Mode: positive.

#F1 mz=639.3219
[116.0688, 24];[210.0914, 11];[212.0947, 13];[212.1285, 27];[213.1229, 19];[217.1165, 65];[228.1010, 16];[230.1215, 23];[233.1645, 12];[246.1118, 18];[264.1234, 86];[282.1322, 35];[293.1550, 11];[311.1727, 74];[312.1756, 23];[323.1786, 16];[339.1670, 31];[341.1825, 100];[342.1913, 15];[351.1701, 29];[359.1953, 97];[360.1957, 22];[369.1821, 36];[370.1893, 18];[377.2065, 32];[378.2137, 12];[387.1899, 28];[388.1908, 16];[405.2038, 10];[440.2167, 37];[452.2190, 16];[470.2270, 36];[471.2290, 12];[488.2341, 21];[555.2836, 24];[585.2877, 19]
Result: Likely formula C30H46N4O11 ([M+H]+, ion C30H47N4O11+). (p = 0.91). Retention 203 s.
Structure candidates for C30H46N4O11 [M+H]+, most likely first: CC(C)CC(NC(=O)C(Cc1ccccc1)NCC(=O)C(O)C(O)C(O)CO)C(=O)NC(C(=O)N1CCCC1C(=O)O)C(C)O (in silico) 0.15 | none of these 0.85
Annotated peaks: 585.2877 C27H43N3O11+• | 555.2836 C29H39N4O7+ | 488.2341 C22H36N2O10+• | 452.2190 C27H32O6+• | 405.2038 C21H29N2O6+ | 388.1908 C13H30N3O10+ | 387.1899 C21H27N2O5+ | 378.2137 C17H32NO8+ | 377.2065 C20H29N2O5+ | 370.1893 C21H26N2O4+• | 369.1821 C21H25N2O4+ | 359.1953 C20H27N2O4+ | 351.1701 C21H23N2O3+ | 342.1913 C17H28NO6+ | 341.1825 C15H25N4O5+ | 339.1670 C15H23N4O5+ | 323.1786 C25H23+ | 293.1550 C20H21O2+ | 264.1234 C14H18NO4+ | 246.1118 C14H16NO3+ | 233.1645 C14H21N2O+ | 228.1010 C14H14NO2+ | 213.1229 C10H17N2O3+ | 212.1285 C11H18NO3+ | 212.0947 C13H12N2O+• | 210.0914 C14H12NO+

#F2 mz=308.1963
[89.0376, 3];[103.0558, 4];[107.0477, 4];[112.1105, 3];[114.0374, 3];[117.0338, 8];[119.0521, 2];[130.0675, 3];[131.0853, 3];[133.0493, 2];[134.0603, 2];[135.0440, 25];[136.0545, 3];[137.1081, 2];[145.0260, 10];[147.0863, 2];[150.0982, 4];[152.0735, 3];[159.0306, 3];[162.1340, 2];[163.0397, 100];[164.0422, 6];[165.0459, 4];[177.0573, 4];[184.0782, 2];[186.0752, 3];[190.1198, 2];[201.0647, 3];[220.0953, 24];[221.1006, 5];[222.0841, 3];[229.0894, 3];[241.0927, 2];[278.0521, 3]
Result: Likely formula C16H25N3O3 ([M+H]+, ion C16H26N3O3+). (p = 0.90). Retention 215 s.
Structure candidates for C16H25N3O3 [M+H]+, most likely first: N-caffeoylspermidine, NCCCCNCCCNC(=O)C=Cc1ccc(O)c(O)c1 0.27 | NCCCNCCCCNC(=O)C=Cc1ccc(O)c(O)c1 (in silico) 0.07 | none of these 0.66
Annotated peaks: 163.0397 C9H7O3+ | 135.0440 C8H7O2+ | 117.0338 C8H5O+

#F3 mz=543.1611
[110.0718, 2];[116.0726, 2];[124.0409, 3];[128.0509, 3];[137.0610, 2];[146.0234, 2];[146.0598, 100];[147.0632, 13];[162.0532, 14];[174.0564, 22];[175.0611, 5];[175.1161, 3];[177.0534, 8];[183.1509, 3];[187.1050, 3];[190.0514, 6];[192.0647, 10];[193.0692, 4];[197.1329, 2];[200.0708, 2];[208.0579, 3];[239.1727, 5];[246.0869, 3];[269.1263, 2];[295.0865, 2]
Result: Unknown. Retention 232 s.

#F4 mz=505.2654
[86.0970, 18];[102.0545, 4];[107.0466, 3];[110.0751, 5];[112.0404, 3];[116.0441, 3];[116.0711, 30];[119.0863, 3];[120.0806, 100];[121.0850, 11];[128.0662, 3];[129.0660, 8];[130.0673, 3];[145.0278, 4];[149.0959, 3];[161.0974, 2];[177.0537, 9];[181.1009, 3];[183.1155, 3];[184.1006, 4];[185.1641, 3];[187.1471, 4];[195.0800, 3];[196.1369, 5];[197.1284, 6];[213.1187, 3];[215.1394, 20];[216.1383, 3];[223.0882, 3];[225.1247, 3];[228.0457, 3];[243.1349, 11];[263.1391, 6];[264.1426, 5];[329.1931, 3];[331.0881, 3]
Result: Likely formula C25H36N4O7 ([M+H]+, ion C25H37N4O7+). (p = 0.92). Retention 248 s.
Annotated peaks: 263.1391 C14H19N2O3+ | 243.1349 C11H19N2O4+ | 215.1394 C10H19N2O3+ | 197.1284 C10H17N2O2+ | 177.0537 C10H9O3+ | 145.0278 C9H5O2+ | 129.0660 C5H9N2O2+ | 120.0806 C8H10N+ | 116.0711 C5H10NO2+ | 86.0970 C5H12N+

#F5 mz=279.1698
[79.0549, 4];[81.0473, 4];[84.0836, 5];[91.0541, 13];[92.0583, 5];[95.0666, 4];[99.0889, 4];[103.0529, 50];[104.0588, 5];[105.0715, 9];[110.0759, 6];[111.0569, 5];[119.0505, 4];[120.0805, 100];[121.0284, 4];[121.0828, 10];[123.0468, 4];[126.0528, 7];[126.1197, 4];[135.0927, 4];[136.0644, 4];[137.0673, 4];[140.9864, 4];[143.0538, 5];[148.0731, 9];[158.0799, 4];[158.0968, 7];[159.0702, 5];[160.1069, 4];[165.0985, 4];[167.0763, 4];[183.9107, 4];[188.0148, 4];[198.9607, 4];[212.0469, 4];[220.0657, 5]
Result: Likely formula C15H22N2O3 ([M+H]+, ion C15H23N2O3+). (p = 0.96). Retention 195 s.
Annotated peaks: 158.0968 C11H12N+ | 120.0805 C8H10N+ | 91.0541 C7H7+ | 79.0549 C6H7+

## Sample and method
Sample origin: Mus musculus
Instrument: maXis
Preparation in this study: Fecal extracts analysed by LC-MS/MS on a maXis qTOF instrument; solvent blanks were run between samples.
Material: feces
Method: maXis qTOF, LC-MS/MS
Time: 48 hours
Treatment: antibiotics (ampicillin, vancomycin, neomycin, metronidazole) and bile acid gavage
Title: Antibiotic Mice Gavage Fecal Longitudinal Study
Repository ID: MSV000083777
